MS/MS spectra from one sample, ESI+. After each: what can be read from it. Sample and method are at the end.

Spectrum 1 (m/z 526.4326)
89.0597(100) 133.0862(55) 327.2010(24)(C14H31O8+) 91.8890(10) 177.1125(9) 87.0441(8)(C4H7O2+) 109.1015(7)(C8H13+) 90.9766(6) 83.0857(6)(C6H11+) 134.0894(6) 502.5671(5) 151.1201(5) 377.1132(5) 95.0856(4)(C7H11+) 224.9252(4) 217.1030(4) 69.8875(4) 153.0482(4)
Annotation: Ion C27H60NO8+, likely [M+NH4]+ of C27H56O8; structure open. (p = 0.95). RT = 6.6 min.
Candidates for C27H56O8 [M+NH4]+, with the chance of each: CCCCCCCCCCCCCOCCOCCOCCOCCOCCOCCOCCO 0.19; CCCCCCCCCCCC(C)OCCOCCOCCOCCOCCOCCOCCO (in silico) 0.10; not listed 0.71

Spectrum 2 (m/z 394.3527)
89.0597(100) 195.1231(73)(C8H19O5+) 133.0861(48) 149.0235(13) 57.0703(12)(C4H9+) 71.0858(11)(C5H11+) 95.0857(10)(C7H11+) 177.1124(9) 196.1272(8) 116.0710(7) 109.1014(7)(C8H13+) 151.0967(7)(C6H15O4+) 85.1013(7)(C6H13+) 69.0702(7)(C5H9+) 85.0649(6)(C5H9O+) 107.0705(6)(C4H11O3+) 134.0894(6) 90.0631(5)
Annotation: Ion C21H48NO5+, likely [M+NH4]+ of C21H44O5; structure open. Likely class: Organooxygen compounds. (p = 0.94). RT = 6.6 min.
Candidates for C21H44O5 [M+NH4]+, with the chance of each: 2-[2-[2-(2-tridecoxyethoxy)ethoxy]ethoxy]ethanol, CCCCCCCCCCCCCOCCOCCOCCOCCO 0.13; 2-[2-[2-(2-tridecan-7-yloxyethoxy)ethoxy]ethoxy]ethanol, CCCCCCC(CCCCCC)OCCOCCOCCOCCO 0.06; CCCCCCCCCCCC(C)OCCOCCOCCOCCO (in silico) 0.04; not listed 0.77

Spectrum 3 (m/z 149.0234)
149.0234(100)(precursor) 121.0286(19)(C7H5O2+ loss of CO) 67.0294(5) 65.0389(5)(C5H5+ loss of C3O3) 123.9644(3) 64.9276(2) 93.0334(2)(C6H5O+ loss of C2O2) 124.9681(2) 100.0243(2) 108.9044(2) 128.0194(2) 107.0606(1) 120.0097(1) 110.8772(1) 69.0452(1)
Annotation: The ion is C8H5O3+. (p = 1.00). RT = 6.5 min

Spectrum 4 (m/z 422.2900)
127.1119(100)(C8H15O+) 149.0234(59)(C8H5O3+) 109.1013(42)(C8H13+) 71.0858(18)(C5H11+) 57.0703(10)(C4H9+) 128.1152(9) 113.0961(6)(C7H13O+) 83.0856(4)(C6H11+) 167.0340(4) 69.0702(4) 150.0267(3) 110.1047(3) 71.0494(3) 67.0546(2) 85.1013(1) 99.0804(1)
Annotation: Tentative composition C24H40NO5+. (p = 0.86). RT = 6.5 min

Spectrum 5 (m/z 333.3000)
71.0858(100)(C5H11+) 57.0703(88)(C4H9+) 59.0496(82)(C3H7O+) 85.1012(77)(C6H13+) 89.0597(66) 151.0966(22)(C6H15O4+) 117.0910(17)(C6H13O2+) 87.0441(17)(C4H7O2+) 97.0648(10)(C6H9O+) 69.0701(10)(C5H9+) 57.0339(9)(C3H5O+) 83.0856(8)(C6H11+) 133.0860(8) 95.0855(8)(C7H11+) 131.0704(8)(C6H11O3+) 72.0891(7) 113.0598(6)(C6H9O2+) 128.9536(5)
Annotation: Ion C19H41O4+, likely [M+H]+ of C19H40O4; structure open. (p = 0.95). RT = 6.5 min

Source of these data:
Mass spectrometer: Q Exactive
Run type: blank
Study: Schizophrenia and aging study
